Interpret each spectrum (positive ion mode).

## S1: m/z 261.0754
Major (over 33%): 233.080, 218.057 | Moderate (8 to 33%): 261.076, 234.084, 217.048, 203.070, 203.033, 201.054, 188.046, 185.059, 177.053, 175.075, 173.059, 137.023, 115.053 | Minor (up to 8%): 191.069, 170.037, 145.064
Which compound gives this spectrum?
Composition C14H13O5+; not identified further. Retention time: 251 s.
Fragment ions: 115.053 = C9H7+; 137.023 = C7H5O3+; 145.064 = C10H9O+; 173.059 = C11H9O2+ (loss of C3H4O3); 175.075 = C11H11O2+ (loss of C3H2O3); 177.053 = C10H9O3+ (loss of C4H4O2); 185.059 = C12H9O2+ (loss of C2H4O3); 191.069 = C11H11O3+ (loss of C3H2O2); 201.054 = C12H9O3+ (loss of C2H4O2); 203.033 = C11H7O4+ (loss of C3H6O); 203.070 = C12H11O3+ (loss of C2H2O2); 217.048 = C12H9O4+ (loss of C2H4O); 218.057 = C12H10O4+•; 233.080 = C13H13O4+ (loss of CO); 261.076 = C14H13O5+ precursor

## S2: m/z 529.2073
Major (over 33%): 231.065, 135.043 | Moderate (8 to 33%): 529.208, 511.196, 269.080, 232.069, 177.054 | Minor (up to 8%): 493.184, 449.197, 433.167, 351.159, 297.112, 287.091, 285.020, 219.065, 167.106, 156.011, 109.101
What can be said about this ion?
Likely formula C28H32O10 ([M+H]+, ion C28H33O10+). Retention time: 258 s.
Fragment ions: 109.101 = C8H13+; 135.043 = C8H7O2+; 167.106 = C10H15O2+; 177.054 = C10H9O3+; 219.065 = C12H11O4+; 231.065 = C13H11O4+; 269.080 = C16H13O4+; 285.020 = C11H9O9+; 297.112 = C18H17O4+; 351.159 = C22H23O4+; 493.184 = C28H29O8+ (loss of 2 H2O); 511.196 = C28H31O9+ (loss of H2O); 529.208 = C28H33O10+ precursor

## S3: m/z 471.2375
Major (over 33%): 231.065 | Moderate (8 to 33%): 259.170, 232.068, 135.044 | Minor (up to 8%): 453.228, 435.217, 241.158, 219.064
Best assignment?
Likely formula C27H34O7 ([M+H]+, ion C27H35O7+). Class: Naphthopyrans. Retention time: 259 s.
Structure candidates for C27H34O7 [M+H]+, most likely first: Arigsugacin I, COc1ccc(-c2cc3c(c(=O)o2)CC2(O)C(C)(CCC4(O)C(C)(C)C(O)CCC24C)O3)cc1, p=6%; COc1ccc(-c2cc3c(c(=O)o2)C(O)C2C(C)(CCC4(O)C(C)(C)C(O)CCC24C)O3)cc1 (in silico), p=4%; other, p=90%
Fragment ions: 135.044 = C8H7O2+; 219.064 = C12H11O4+; 231.065 = C13H11O4+; 241.158 = C17H21O+

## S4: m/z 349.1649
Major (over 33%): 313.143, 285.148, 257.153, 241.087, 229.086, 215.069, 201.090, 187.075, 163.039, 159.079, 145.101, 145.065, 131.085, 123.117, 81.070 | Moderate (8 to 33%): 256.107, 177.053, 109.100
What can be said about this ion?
Likely formula C19H24O6 ([M+H]+, ion C19H25O6+). Retention time: 271 s.
Fragment ions: 81.070 = C6H9+; 109.100 = C8H13+; 123.117 = C9H15+; 131.085 = C10H11+; 145.065 = C10H9O+; 145.101 = C11H13+; 159.079 = C11H11O+; 163.039 = C9H7O3+; 177.053 = C10H9O3+; 187.075 = C12H11O2+; 201.090 = C13H13O2+; 215.069 = C13H11O3+; 256.107 = C16H16O3+•; 257.153 = C17H21O2+ (loss of C2H4O4); 285.148 = C18H21O3+ (loss of CH2O2 + H2O); 313.143 = C19H21O4+ (loss of 2 H2O)

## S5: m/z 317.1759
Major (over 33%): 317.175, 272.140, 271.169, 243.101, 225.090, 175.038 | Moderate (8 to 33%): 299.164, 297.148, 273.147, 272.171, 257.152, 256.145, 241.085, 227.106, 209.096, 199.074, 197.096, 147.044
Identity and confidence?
Likely formula C19H24O4 ([M+H]+, ion C19H25O4+). Retention time: 282 s.
Fragment ions: 147.044 = C9H7O2+; 175.038 = C10H7O3+; 197.096 = C14H13O+; 199.074 = C13H11O2+; 227.106 = C15H15O2+ (loss of C4H10O2); 243.101 = C15H15O3+ (loss of C4H10O); 256.145 = C17H20O2+•; 257.152 = C17H21O2+ (loss of C2H4O2); 271.169 = C18H23O2+ (loss of CH2O2); 272.140 = C17H20O3+•; 273.147 = C17H21O3+ (loss of C2H4O); 299.164 = C19H23O3+ (loss of H2O); 317.175 = C19H25O4+ precursor

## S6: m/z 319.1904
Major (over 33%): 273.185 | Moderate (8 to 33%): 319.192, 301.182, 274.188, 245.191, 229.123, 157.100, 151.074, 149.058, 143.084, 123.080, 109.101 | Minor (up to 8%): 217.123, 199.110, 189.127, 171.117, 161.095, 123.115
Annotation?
Likely formula C19H26O4 ([M+H]+, ion C19H27O4+). Retention time: 288 s.
Fragment ions: 109.101 = C8H13+; 123.080 = C8H11O+; 123.115 = C9H15+; 143.084 = C11H11+; 149.058 = C9H9O2+; 151.074 = C9H11O2+; 157.100 = C12H13+; 161.095 = C11H13O+; 189.127 = C13H17O+; 199.110 = C14H15O+; 273.185 = C18H25O2+ (loss of CH2O2); 319.192 = C19H27O4+ precursor

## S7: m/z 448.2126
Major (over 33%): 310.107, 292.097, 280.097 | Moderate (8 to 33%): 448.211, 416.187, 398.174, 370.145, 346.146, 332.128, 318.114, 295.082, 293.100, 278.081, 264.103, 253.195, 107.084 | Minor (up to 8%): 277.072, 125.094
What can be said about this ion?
Composition C27H30NO5+; not identified further. Class: Quinolines and derivatives. Retention time: 289 s.
Fragment ions: 107.084 = C8H11+; 125.094 = C8H13O+; 253.195 = C19H25+; 278.081 = C17H12NO3+; 280.097 = C17H14NO3+; 292.097 = C18H14NO3+; 295.082 = C17H13NO4+•; 310.107 = C18H16NO4+; 332.128 = C21H18NO3+; 398.174 = C26H24NO3+ (loss of CH6O2); 448.211 = C27H30NO5+ precursor

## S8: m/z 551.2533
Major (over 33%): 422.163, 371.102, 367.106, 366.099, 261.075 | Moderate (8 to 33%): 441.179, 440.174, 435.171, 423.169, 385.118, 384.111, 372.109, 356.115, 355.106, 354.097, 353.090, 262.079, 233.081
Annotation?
Likely formula C34H34N2O5 ([M+H]+, ion C34H35N2O5+). Retention time: 298 s.
Fragment ions: 233.081 = C13H13O4+; 261.075 = C14H13O5+; 353.090 = C22H13N2O3+; 354.097 = C22H14N2O3+•; 355.106 = C22H15N2O3+; 366.099 = C23H14N2O3+•; 367.106 = C23H15N2O3+; 371.102 = C22H15N2O4+; 372.109 = C22H16N2O4+•; 384.111 = C23H16N2O4+•; 385.118 = C23H17N2O4+; 435.171 = C33H23O+; 440.174 = C32H24O2+•

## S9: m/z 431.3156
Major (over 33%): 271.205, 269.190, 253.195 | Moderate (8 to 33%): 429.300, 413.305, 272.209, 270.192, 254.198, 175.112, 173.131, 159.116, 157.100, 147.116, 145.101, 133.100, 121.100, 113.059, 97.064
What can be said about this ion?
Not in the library, but it fragments like diosgenin (CC1CCC2(OC1)OC1CC3C4CC=C5CC(O)CCC5(C)C4CCC3(C)C1C2C) offset by +15.9949 = +O. Likely C27H42O4, observed as [M+H]+. Reads as an extra oxygen (hydroxylated or oxidized form). The formula is firmer than the structure. Retention time: 312 s.
Fragment ions: 97.064 = C6H9O+; 121.100 = C9H13+; 133.100 = C10H13+; 145.101 = C11H13+; 147.116 = C11H15+; 157.100 = C12H13+; 159.116 = C12H15+; 173.131 = C13H17+; 175.112 = C12H15O+; 253.195 = C19H25+; 269.190 = C19H25O+; 271.205 = C19H27O+

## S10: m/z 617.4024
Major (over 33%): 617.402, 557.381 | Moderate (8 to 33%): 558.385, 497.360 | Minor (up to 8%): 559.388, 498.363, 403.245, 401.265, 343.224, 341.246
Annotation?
Likely formula C34H58O8 ([M+Na]+, ion C34H58NaO8+). Class: Prenol lipids. Retention time: 358 s.
Structure candidates for C34H58O8 [M+Na]+, most likely first: Dereplicator Identification - (+)-eurylene|eurylene, CC(=O)OC(CCC(OC(C)=O)C1(C)CCC(C(C)(O)CCC=C(C)C)O1)C1(C)CCC(C(C)(O)CCC=C(C)C)O1, p=6%; CC(=O)OC1(C)CCC2OC(C)(C)C(O)CCC2(C)C1CCC1C(C)(OC(C)=O)CCC2OC(C)(C)C(O)CCC21C, p=4%; other, p=90%
Fragment ions: 341.246 = C23H33O2+; 617.402 = C34H58NaO8+ precursor

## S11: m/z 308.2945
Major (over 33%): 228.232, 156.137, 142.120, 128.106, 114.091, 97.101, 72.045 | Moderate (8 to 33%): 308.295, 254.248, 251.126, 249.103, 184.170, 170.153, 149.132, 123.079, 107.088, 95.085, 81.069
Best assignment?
Composition C20H38NO+; not identified further. Retention time: 377 s.
Fragment ions: 72.045 = C3H6NO+; 81.069 = C6H9+; 95.085 = C7H11+; 97.101 = C7H13+; 114.091 = C6H12NO+; 123.079 = C8H11O+; 128.106 = C7H14NO+; 149.132 = C11H17+; 156.137 = C9H18NO+; 170.153 = C10H20NO+; 228.232 = C14H30NO+ (loss of C6H8); 254.248 = C16H32NO+ (loss of C4H6); 308.295 = C20H38NO+ precursor

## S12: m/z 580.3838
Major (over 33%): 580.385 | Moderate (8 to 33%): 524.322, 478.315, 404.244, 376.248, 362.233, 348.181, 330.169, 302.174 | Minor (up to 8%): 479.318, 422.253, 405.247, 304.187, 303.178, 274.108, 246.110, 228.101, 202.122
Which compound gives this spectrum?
Unknown. Retention time: 392 s.

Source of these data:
Sample origin: Atrocalyx asturiensis
Mass spectrometer: impact HD
Preparation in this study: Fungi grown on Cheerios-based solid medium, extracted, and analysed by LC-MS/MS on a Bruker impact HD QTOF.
Material: fungal culture extract
Medium: Cheerios-based medium
Data set: Metabolomic fungi samples grown on a Cheerios-based medium UPDATED
